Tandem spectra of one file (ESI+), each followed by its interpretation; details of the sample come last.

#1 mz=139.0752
strong (>30%): 93.070 [C7H9+] 97.065 [C6H9O+] 111.080 [C7H11O+] 121.065 [C8H9O+] 139.075 [precursor]
medium (5-30%): 79.054 [C6H7+] 83.049 [C5H7O+] 83.085 [C6H11+] 91.054 [C7H7+] 95.049 [C6H7O+] 95.085 [C7H11+] 97.028 [C5H5O2+] 109.065 [C7H9O+] 111.044 [C6H7O2+] 121.040
weak (<5%): 81.070 [C6H9+] 93.033 121.101
Annotation: Ion formula C8H11O2+; adduct and structure open. (p = 1.00). Retention 30 s.

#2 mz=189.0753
strong (>30%): 99.044 [C5H7O2+]
medium (5-30%): 145.049 [C6H9O4+] 189.075 [precursor]
weak (<5%): 87.044 101.023 [C4H5O3+] 102.055 115.039
Annotation: Tentative composition C8H13O5+. (p = 0.76). Retention 32 s.
Candidates, with the chance of each: 1,4,7-trioxacycloundecane-8,11-dione, O=C1CCC(=O)OCCOCCO1 as [M+H]+ (0.30) | bis(2-hydroxyethyl) butanedioate, O=C(CCC(=O)OCCO)OCCO as [M+H-H2O]+ (0.09) | other (0.61)

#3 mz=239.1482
strong (>30%): 83.049 [C5H7O+]
medium (5-30%): 85.065 [C5H9O+] 87.044 [C4H7O2+] 89.060 [C4H9O2+] 99.044 [C5H7O2+] 101.060 [C5H9O2+] 113.060 [C6H9O2+] 115.075 [C6H11O2+] 127.075 [C7H11O2+] 141.091 [C8H13O2+] 145.085 [C7H13O3+] 159.102 [C8H15O3+] 181.047 221.079 239.145
weak (<5%): 81.070 [C6H9+] 109.065 [C7H9O+] 137.060 [C8H9O2+]
Annotation: C10H23O6+; most likely C10H22O6 as [M+H]+. No structure assigned. (p = 0.98). Retention 37 s.

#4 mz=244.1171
strong (>30%): 244.117 [precursor]
medium (5-30%): 80.049 [C5H6N+] 94.065 [C6H8N+] 122.060 [C7H8NO+] 140.070 [C7H10NO2+] 226.107 [C11H16NO4+]
weak (<5%): 82.065 [C5H8N+] 95.049 [C6H7O+] 112.075 [C6H10NO+] 154.086 [C8H12NO2+] 157.047 167.070 [C9H11O3+] 168.065 [C8H10NO3+] 184.097 [C9H14NO3+] 185.080 [C9H13O4+] 198.076 [C9H12NO4+] 198.111 [C10H16NO3+] 226.141
Annotation: Ion formula C11H18NO5+; adduct and structure open. (p = 0.98). Retention 44 s.

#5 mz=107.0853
strong (>30%): 79.054 [C6H7+] 91.054 [C7H7+] 105.070 107.085 [precursor]
medium (5-30%): 95.049
weak (<5%): 92.062
Annotation: Ion formula C8H11+; adduct and structure open. (p = 1.00). Retention 59 s.

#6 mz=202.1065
strong (>30%): 202.107 [precursor]
medium (5-30%): 98.060 [C5H8NO+] 184.097 [C9H14NO3+]
weak (<5%): 84.044 [C4H6NO+] 86.060 [C4H8NO+] 88.039 [C3H6NO2+] 98.097 [C6H12N+] 99.044 [C5H7O2+] 114.091 [C6H12NO+] 128.070 [C6H10NO2+] 142.086 [C7H12NO2+] 144.102 [C7H14NO2+] 146.081 [C6H12NO3+] 154.086 [C8H12NO2+] 156.102 [C8H14NO2+] 156.138 166.086 [C9H12NO2+] 184.133
Annotation: Ion formula C9H16NO4+; adduct and structure open. (p = 0.92). Retention 31 s.

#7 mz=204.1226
strong (>30%): 116.070 [C5H10NO2+] 186.112 [C9H16NO3+] 204.122 [precursor]
medium (5-30%): 86.060 [C4H8NO+] 100.075 [C5H10NO+] 126.091 [C7H12NO+] 130.086 [C6H12NO2+] 141.091 [C8H13O2+] 156.101 [C8H14NO2+]
weak (<5%): 98.060 104.070 114.055 114.091 [C6H12NO+] 126.055 138.091 144.102 158.117 174.112
Annotation: Ion formula C9H18NO4+; adduct and structure open. (p = 0.99). Retention 43 s.

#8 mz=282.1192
strong (>30%): 164.056 [C6H6N5O+] 208.083 [C8H10N5O2+] 236.077 [C9H10N5O3+] 282.119 [precursor]
medium (5-30%): 192.051 [C7H6N5O2+]
weak (<5%): 87.044 153.040 190.991 196.082 196.132 204.137 238.093 250.865 264.159
Annotation: C11H16N5O4+; most likely C11H15N5O4 as [M+H]+. No structure assigned. (p = 0.95). Retention 44 s.

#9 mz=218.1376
strong (>30%): 104.070 [C4H10NO2+] 190.143 [C9H20NO3+]
medium (5-30%): 86.096 [C5H12N+] 118.086 [C5H12NO2+] 140.107 [C8H14NO+] 158.117 [C8H16NO2+] 159.101 [C8H15O3+] 172.133 [C9H18NO2+] 200.127 [C10H18NO3+] 218.139 [precursor]
weak (<5%): 98.096 132.119
Annotation: Ion formula C10H20NO4+; adduct and structure open. Class: Carboxylic acids and derivatives. (p = 1.00). Retention 56 s.

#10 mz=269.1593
strong (>30%): 83.049 [C5H7O+] 127.075 [C7H11O2+]
medium (5-30%): 87.044 [C4H7O2+] 89.060 [C4H9O2+] 101.060 [C5H9O2+] 115.075 [C6H11O2+] 145.086 [C7H13O3+] 251.149 [C11H23O6+] 269.159 [precursor]
weak (<5%): 85.065 95.049 97.065 107.070 119.070 133.086 [C6H13O3+] 159.102 163.096 167.070
Annotation: C11H25O7+; most likely C11H24O7 as [M+H]+. No structure assigned. (p = 1.00). Retention 40 s.
Candidates for C11H24O7 [M+H]+, with the chance of each: OCCOCCOCCOCC(CO)(CO)CO (0.14) | OCCOCC(CO)(COCCO)COCCO (0.03) | OCCOCCC(O)C(O)(CO)CCOCCO (0.03) | other (0.80)

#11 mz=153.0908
strong (>30%): 95.049 [C6H7O+] 107.085 [C8H11+] 111.080 [C7H11O+] 125.060 [C7H9O2+] 153.091 [precursor]
medium (5-30%): 79.054 [C6H7+] 81.070 [C6H9+] 83.049 [C5H7O+] 93.070 [C7H9+] 97.028 [C5H5O2+] 97.065 [C6H9O+] 99.044 [C5H7O2+] 107.049 [C7H7O+] 109.065 [C7H9O+] 111.044 [C6H7O2+] 125.096 135.044 135.080 [C9H11O+]
Annotation: Ion formula C9H13O2+; adduct and structure open. (p = 1.00). Retention 37 s.

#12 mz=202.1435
strong (>30%): 202.143 [precursor]
medium (5-30%): 86.060 [C4H8NO+] 99.044 [C5H7O2+] 100.112 [C6H14N+] 124.112 [C8H14N+] 128.107 [C7H14NO+] 136.112 [C9H14N+] 154.122 [C9H16NO+] 156.138 [C9H18NO+] 166.122 [C10H16NO+] 184.133 [C10H18NO2+]
weak (<5%): 81.070 [C6H9+] 84.044 [C4H6NO+] 110.096 [C7H12N+] 114.091 [C6H12NO+] 116.107 [C6H14NO+] 167.070 184.097
Annotation: Ion formula C10H20NO3+; adduct and structure open. (p = 0.98). Retention 38 s.

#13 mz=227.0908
strong (>30%): 167.070 [C9H11O3+]
medium (5-30%): 121.064 [C8H9O+] 131.049 [C9H7O+] 137.060 [C8H9O2+] 149.060 [C9H9O2+] 159.044 [C10H7O2+] 177.054 [C10H9O3+] 209.078
weak (<5%): 91.054 93.070 103.054 107.049 111.044 116.071 123.044 140.046 181.049 209.137
Annotation: C11H15O5+; most likely C11H14O5 as [M+H]+. No structure assigned. (p = 0.97). Retention 30 s.

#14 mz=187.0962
strong (>30%): 81.070 [C6H9+] 99.080 [C6H11O+] 109.065 [C7H9O+] 123.080 [C8H11O+] 141.091 [C8H13O2+] 169.085 [C9H13O3+]
medium (5-30%): 79.054 [C6H7+] 85.065 [C5H9O+] 95.085 [C7H11+] 97.065 [C6H9O+] 99.044 [C5H7O2+] 111.044 [C6H7O2+] 127.075 [C7H11O2+] 151.075 [C9H11O2+] 169.017 187.095 [precursor]
weak (<5%): 83.049 [C5H7O+] 129.055 [C6H9O3+]
Annotation: Ion formula C9H15O4+; adduct and structure open. Possibly formed in the source. (p = 1.00). Retention 45 s.

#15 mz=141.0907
strong (>30%): 95.049 [C6H7O+] 95.085 [C7H11+] 97.065 [C6H9O+]
medium (5-30%): 81.070 [C6H9+] 97.028 [C5H5O2+] 99.044 [C5H7O2+] 99.080 [C6H11O+] 113.059 [C6H9O2+] 123.044 123.080 [C8H11O+] 141.091 [precursor]
weak (<5%): 79.054 [C6H7+] 81.034 83.049 85.028 [C4H5O2+] 85.065 93.070 113.096 [C7H13O+]
Annotation: Ion formula C8H13O2+; adduct and structure open. (p = 1.00). Retention 44 s.

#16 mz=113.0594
strong (>30%): 85.065 [C5H9O+] 95.049 [C6H7O+] 113.059 [precursor]
medium (5-30%): 95.085
weak (<5%): 83.049 85.028 [C4H5O2+] 89.951 95.013 96.044 96.051 96.081 101.052 110.057
Annotation: C6H9O2+; most likely C6H8O2 as [M+H]+. No structure assigned. (p = 0.92). Retention 53 s.
Candidates for C6H8O2 [M+H]+, with the chance of each: 3-Methyl-1,2-cyclopentanedione, CC1CCC(=O)C1=O (0.13) | 4-methyl-2-oxopent-3-enal, CC(C)=CC(=O)C=O (0.06) | 2-methylpent-2-enedial, CC(C=O)=CCC=O (0.03) | other (0.78)

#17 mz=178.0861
strong (>30%): 178.086 [precursor]
medium (5-30%): 136.075 [C8H10NO+] 160.075 [C10H10NO+]
weak (<5%): 91.054 [C7H7+] 108.080 [C7H10N+] 119.049 [C8H7O+] 132.080 [C9H10N+] 134.060 [C8H8NO+] 134.096 [C9H12N+] 148.111 150.091 [C9H12NO+] 154.932 160.112 163.063 [C9H9NO2+•] 172.942
Annotation: C10H12NO2+; most likely C10H11NO2 as [M+H]+. No structure assigned. (p = 0.90). Retention 43 s.
Candidates for C10H11NO2 [M+H]+, with the chance of each: 5-Hydroxytryptophol, OCCc1c[nH]c2ccc(O)cc12 (0.14) | other (0.86)

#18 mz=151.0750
strong (>30%): 95.085 [C7H11+] 105.070 [C8H9+] 109.065 [C7H9O+] 123.080 [C8H11O+] 133.064 [C9H9O+] 151.075 [precursor]
medium (5-30%): 79.054 [C6H7+] 81.033 [C5H5O+] 81.070 [C6H9+] 91.054 [C7H7+] 93.070 [C7H9+] 95.049 [C6H7O+] 107.085 [C8H11+] 109.101 119.049 [C8H7O+] 123.044 [C7H7O2+] 133.101 141.054
Annotation: Ion formula C9H11O2+; adduct and structure open. (p = 1.00). Retention 59 s.

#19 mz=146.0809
strong (>30%): 86.096 118.050 [C4H8NO3+] 146.081 [precursor]
medium (5-30%): 87.044 [C4H7O2+] 98.060 [C5H8NO+] 100.039 [C4H6NO2+] 118.086 [C5H12NO2+] 128.070 [C6H10NO2+] 128.143
weak (<5%): 81.034 82.065 83.086 86.060 100.046 100.076 100.112 128.050 133.049
Annotation: C6H12NO3+; most likely C6H11NO3 as [M+H]+. No structure assigned. (p = 0.99). Retention 37 s.

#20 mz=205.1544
strong (>30%): 143.118 [C7H15N2O+] 205.154 [precursor]
medium (5-30%): 83.086 [C6H11+] 98.096 [C6H12N+] 100.112 [C6H14N+] 115.039 117.138 [C6H17N2+] 126.091 [C7H12NO+]
weak (<5%): 143.034 161.045 170.117 187.060 187.144
Annotation: Ion formula C9H21N2O3+; adduct and structure open. (p = 1.00). Retention 28 s.

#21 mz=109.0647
strong (>30%): 79.054 [C6H7+] 81.070 [C6H9+] 109.065 [precursor]
medium (5-30%): 81.034 [C5H5O+]
weak (<5%): 91.054 [C7H7+] 94.041 95.049 105.045 107.049
Annotation: Ion formula C7H9O+; adduct and structure open. (p = 1.00). Retention 40 s.

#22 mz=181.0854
strong (>30%): 99.044 109.028 [C6H5O2+] 121.065 [C8H9O+] 135.080 [C9H11O+] 163.075 [C10H11O2+] 181.086 [precursor]
medium (5-30%): 79.054 [C6H7+] 81.034 91.054 93.070 [C7H9+] 95.049 [C6H7O+] 107.049 [C7H7O+] 107.085 [C8H11+] 111.080 [C7H11O+] 117.070 123.044 [C7H7O2+] 139.075 [C8H11O2+] 153.054 [C8H9O3+]
Annotation: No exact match. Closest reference: 3,4-dihydroxyphenylglycol, OCC(O)c1ccc(O)c(O)c1 ([M+H-H2O]+ 153.0546), shifted by +28.0313 (+C2H4). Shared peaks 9, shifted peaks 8. That gives C10H13O3+. Treat the relationship as a lead only. Retention 35 s.

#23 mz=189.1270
strong (>30%): 147.116 [C11H15+] 171.116 [C13H15+] 189.127 [precursor]
medium (5-30%): 99.044 105.070 [C8H9+] 119.085 [C9H11+] 131.085 [C10H11+] 143.086 [C11H11+] 145.101 [C11H13+] 146.108 156.093 [C12H12+•]
weak (<5%): 81.070 91.054 95.049 115.039 123.017 147.080 [C10H11O+] 161.096
Annotation: Ion formula C13H17O+; adduct and structure open. (p = 1.00). Retention 63 s.

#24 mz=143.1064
strong (>30%): 85.065 [C5H9O+] 97.101 [C7H13+] 107.085 [C8H11+] 125.096 143.106 [precursor]
medium (5-30%): 79.054 [C6H7+] 81.070 [C6H9+] 83.049 [C5H7O+] 83.086 [C6H11+]
weak (<5%): 91.054 97.064 99.044 105.070 109.064
Annotation: C8H15O2+; most likely C8H14O2 as [M+H]+. No structure assigned. (p = 0.80). Retention 49 s.

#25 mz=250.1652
strong (>30%): 100.112 [C6H14N+] 204.159 [C10H22NO3+] 250.165 [precursor]
medium (5-30%): 88.039 [C3H6NO2+] 104.070 [C4H10NO2+] 112.112 [C7H14N+] 130.122 [C7H16NO+] 146.117 [C7H16NO2+] 158.117 [C8H16NO2+] 184.134 [C10H18NO2+] 190.122 232.133 232.155 [C11H22NO4+]
weak (<5%): 120.081 [C8H10N+] 138.127 146.081 [C6H12NO3+] 176.107 214.123
Annotation: C11H24NO5+; most likely C11H23NO5 as [M+H]+. No structure assigned. (p = 0.99). Retention 38 s.
Candidates for C11H23NO5 [M+H]+, with the chance of each: CCCCCC(NCC(O)C(O)CO)C(=O)O (in silico) (0.09) | CCCCCC(NC(CO)(CO)CO)C(=O)O (in silico) (0.03) | other (0.88)

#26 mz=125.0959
strong (>30%): 83.049 [C5H7O+] 107.085 [C8H11+] 125.096
medium (5-30%): 79.054 [C6H7+] 81.070 [C6H9+] 91.054 [C7H7+] 97.065 [C6H9O+]
weak (<5%): 81.034 83.086 [C6H11+] 95.049 95.085 97.028 97.101 [C7H13+] 105.070 107.049 108.089 109.065 [C7H9O+] 119.060
Annotation: Ion formula C8H13O+; adduct and structure open. Class: Organooxygen compounds. (p = 1.00). Retention 63 s.

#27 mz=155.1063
strong (>30%): 95.049 [C6H7O+] 95.085 [C7H11+] 97.065 [C6H9O+] 99.044 [C5H7O2+] 155.106 [precursor]
medium (5-30%): 81.070 [C6H9+] 85.065 [C5H9O+] 93.070 [C7H9+] 109.065 [C7H9O+] 109.101 [C8H13+] 111.044 [C6H7O2+] 111.080 [C7H11O+] 113.963 123.044 127.075 [C7H11O2+] 137.060 137.096 [C9H13O+] 140.046
Annotation: C9H15O2+; most likely C9H14O2 as [M+H]+. No structure assigned. (p = 0.85). Retention 54 s.

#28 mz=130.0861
strong (>30%): 84.044 [C4H6NO+]
medium (5-30%): 85.028 [C4H5O2+] 85.065 [C5H9O+] 130.086 [precursor]
weak (<5%): 81.070 84.081 88.953 95.085 97.008 102.055 112.076 112.112 120.024
Annotation: Ion formula C6H12NO2+; adduct and structure open. (p = 1.00). Retention 40 s.

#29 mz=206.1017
strong (>30%): 76.076 [C3H10NO+] 102.055 [C4H8NO2+] 132.065 [C5H10NO3+] 188.128
medium (5-30%): 85.065 [C5H9O+] 87.044 [C4H7O2+] 95.049 [C6H7O+] 104.070 [C4H10NO2+] 116.071 [C5H10NO2+] 136.062 144.121 146.081 [C6H12NO3+] 160.096 [C7H14NO3+] 160.112 170.118 188.107 206.102 [precursor]
weak (<5%): 103.075 [C5H11O2+]
Annotation: Tentative composition C8H16NO5+. (p = 0.51). Retention 32 s.

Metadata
Organism listed for the study: Homo sapiens
Mass spectrometer: Q Exactive
Study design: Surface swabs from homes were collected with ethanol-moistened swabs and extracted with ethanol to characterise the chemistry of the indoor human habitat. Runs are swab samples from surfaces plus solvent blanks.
Preparation in this study: Surfaces swabbed about 1 min with ethanol-moistened swabs; metabolites extracted with ethanol; analysed by LC-MS on a Q Exactive.
Extract: ethanol
Material: surface swab
Setting: house
Title: Homechem LCMS data
MassIVE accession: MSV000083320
